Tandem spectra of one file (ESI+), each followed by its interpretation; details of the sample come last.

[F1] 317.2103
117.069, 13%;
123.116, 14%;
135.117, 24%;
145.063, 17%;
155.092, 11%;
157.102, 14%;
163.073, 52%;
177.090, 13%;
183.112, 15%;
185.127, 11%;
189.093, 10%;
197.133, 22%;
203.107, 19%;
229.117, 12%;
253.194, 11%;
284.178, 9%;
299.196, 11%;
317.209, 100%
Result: Tentative composition C20H29O3+. Estimated probability 0.82. RT = 3.0 min.
Peak assignments: m/z 117.069 C9H9+ | m/z 123.116 C9H15+ | m/z 135.117 C10H15+ | m/z 145.063 C10H9O+ | m/z 157.102 C12H13+ | m/z 163.073 C10H11O2+ | m/z 177.090 C11H13O2+ | m/z 189.093 C12H13O2+ | m/z 197.133 C15H17+ | m/z 203.107 C13H15O2+ | m/z 253.194 C19H25+ (loss of CH2O2 + H2O) | m/z 317.209 C20H29O3+ (precursor)

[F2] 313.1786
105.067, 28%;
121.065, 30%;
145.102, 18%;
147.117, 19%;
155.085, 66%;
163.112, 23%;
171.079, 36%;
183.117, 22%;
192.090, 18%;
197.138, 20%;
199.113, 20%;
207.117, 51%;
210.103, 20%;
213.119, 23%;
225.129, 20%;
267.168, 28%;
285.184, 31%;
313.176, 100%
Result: Ion formula C20H25O3+; adduct and structure open. Estimated probability 0.99. RT = 4.2 min.
Peak assignments: m/z 121.065 C8H9O+ | m/z 145.102 C11H13+ | m/z 147.117 C11H15+ | m/z 155.085 C12H11+ | m/z 163.112 C11H15O+ | m/z 171.079 C12H11O+ | m/z 183.117 C14H15+ | m/z 199.113 C14H15O+ | m/z 207.117 C16H15+ | m/z 225.129 C16H17O+ (loss of C4H8O2) | m/z 285.184 C19H25O2+ (loss of CO) | m/z 313.176 C20H25O3+ (precursor)

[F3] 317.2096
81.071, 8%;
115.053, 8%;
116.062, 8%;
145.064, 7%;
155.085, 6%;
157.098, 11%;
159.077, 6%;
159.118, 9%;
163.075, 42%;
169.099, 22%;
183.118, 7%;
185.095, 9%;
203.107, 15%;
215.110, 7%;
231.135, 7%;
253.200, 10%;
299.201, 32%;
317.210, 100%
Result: Likely formula C20H28O3 ([M+H]+, ion C20H29O3+). Estimated probability 0.96. RT = 3.0 min.
Peak assignments: m/z 81.071 C6H9+ | m/z 115.053 C9H7+ | m/z 145.064 C10H9O+ | m/z 155.085 C12H11+ | m/z 159.118 C12H15+ | m/z 163.075 C10H11O2+ | m/z 183.118 C14H15+ | m/z 185.095 C13H13O+ | m/z 203.107 C13H15O2+ | m/z 231.135 C15H19O2+ (loss of C5H10O) | m/z 299.201 C20H27O2+ (loss of H2O) | m/z 317.210 C20H29O3+ (precursor)

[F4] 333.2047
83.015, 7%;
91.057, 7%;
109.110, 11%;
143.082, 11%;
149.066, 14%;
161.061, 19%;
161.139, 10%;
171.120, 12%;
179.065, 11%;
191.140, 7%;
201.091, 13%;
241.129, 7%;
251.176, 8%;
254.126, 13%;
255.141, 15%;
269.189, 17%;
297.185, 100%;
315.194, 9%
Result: Likely formula C20H28O4 ([M+H]+, ion C20H29O4+). Estimated probability 0.91. RT = 2.9 min.
Peak assignments: m/z 201.091 C13H13O2+ | m/z 269.189 C19H25O+ (loss of CH2O2 + H2O) | m/z 297.185 C20H25O2+ (loss of 2 H2O) | m/z 315.194 C20H27O3+ (loss of H2O)

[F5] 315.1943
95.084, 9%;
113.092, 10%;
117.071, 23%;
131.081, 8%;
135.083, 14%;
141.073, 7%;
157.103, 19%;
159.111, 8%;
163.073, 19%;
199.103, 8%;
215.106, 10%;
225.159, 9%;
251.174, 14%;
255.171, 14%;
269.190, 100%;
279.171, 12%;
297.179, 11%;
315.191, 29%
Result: Ion formula C20H27O3+; adduct and structure open. Estimated probability 1.00. RT = 4.7 min.
Peak assignments: m/z 95.084 C7H11+ | m/z 117.071 C9H9+ | m/z 163.073 C10H11O2+ | m/z 215.106 C14H15O2+ | m/z 255.171 C18H23O+ (loss of C2H4O2) | m/z 269.190 C19H25O+ (loss of CH2O2) | m/z 279.171 C20H23O+ (loss of 2 H2O) | m/z 315.191 C20H27O3+ (precursor)

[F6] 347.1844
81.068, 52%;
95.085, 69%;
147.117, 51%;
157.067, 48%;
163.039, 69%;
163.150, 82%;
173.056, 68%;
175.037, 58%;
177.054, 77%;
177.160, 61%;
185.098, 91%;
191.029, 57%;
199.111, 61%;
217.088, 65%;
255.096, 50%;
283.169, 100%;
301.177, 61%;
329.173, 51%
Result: Ion formula C20H27O5+; adduct and structure open. Estimated probability 0.97. RT = 3.9 min.
Peak assignments: m/z 81.068 C6H9+ | m/z 95.085 C7H11+ | m/z 147.117 C11H15+ | m/z 163.039 C9H7O3+ | m/z 163.150 C12H19+ | m/z 175.037 C10H7O3+ | m/z 177.054 C10H9O3+ | m/z 185.098 C13H13O+ | m/z 199.111 C14H15O+ | m/z 217.088 C13H13O3+ | m/z 283.169 C19H23O2+ (loss of CH2O2 + H2O) | m/z 301.177 C19H25O3+ (loss of CH2O2) | m/z 329.173 C20H25O4+ (loss of H2O)

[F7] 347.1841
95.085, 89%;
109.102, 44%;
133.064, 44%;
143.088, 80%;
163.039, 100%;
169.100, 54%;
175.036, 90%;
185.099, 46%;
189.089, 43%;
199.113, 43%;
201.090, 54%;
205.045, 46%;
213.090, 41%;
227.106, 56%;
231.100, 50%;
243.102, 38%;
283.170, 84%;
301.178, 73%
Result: Ion formula C20H27O5+; adduct and structure open. Estimated probability 0.98. RT = 3.8 min.
Peak assignments: m/z 95.085 C7H11+ | m/z 109.102 C8H13+ | m/z 133.064 C9H9O+ | m/z 163.039 C9H7O3+ | m/z 169.100 C13H13+ | m/z 189.089 C12H13O2+ | m/z 199.113 C14H15O+ | m/z 201.090 C13H13O2+ | m/z 213.090 C14H13O2+ | m/z 227.106 C15H15O2+ | m/z 231.100 C14H15O3+ | m/z 243.102 C15H15O3+ | m/z 283.170 C19H23O2+ (loss of CH2O2 + H2O) | m/z 301.178 C19H25O3+ (loss of CH2O2)

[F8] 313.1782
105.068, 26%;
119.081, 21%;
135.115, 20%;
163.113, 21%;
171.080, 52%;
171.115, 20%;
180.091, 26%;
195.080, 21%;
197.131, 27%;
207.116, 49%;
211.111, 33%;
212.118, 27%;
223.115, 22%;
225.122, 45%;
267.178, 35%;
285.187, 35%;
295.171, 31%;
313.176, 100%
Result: Ion formula C20H25O3+; adduct and structure open. Estimated probability 1.00. RT = 4.2 min.
Peak assignments: m/z 105.068 C8H9+ | m/z 163.113 C11H15O+ | m/z 171.080 C12H11O+ | m/z 171.115 C13H15+ | m/z 195.080 C14H11O+ | m/z 197.131 C15H17+ | m/z 207.116 C16H15+ | m/z 211.111 C15H15O+ | m/z 285.187 C19H25O2+ (loss of CO) | m/z 295.171 C20H23O2+ (loss of H2O) | m/z 313.176 C20H25O3+ (precursor)

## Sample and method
Source: Euphorbia abdelkuri
Mass spectrometer: Maxis II q-TOF
Preparation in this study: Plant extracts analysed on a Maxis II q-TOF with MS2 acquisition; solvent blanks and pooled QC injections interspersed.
Study: Various plant parts
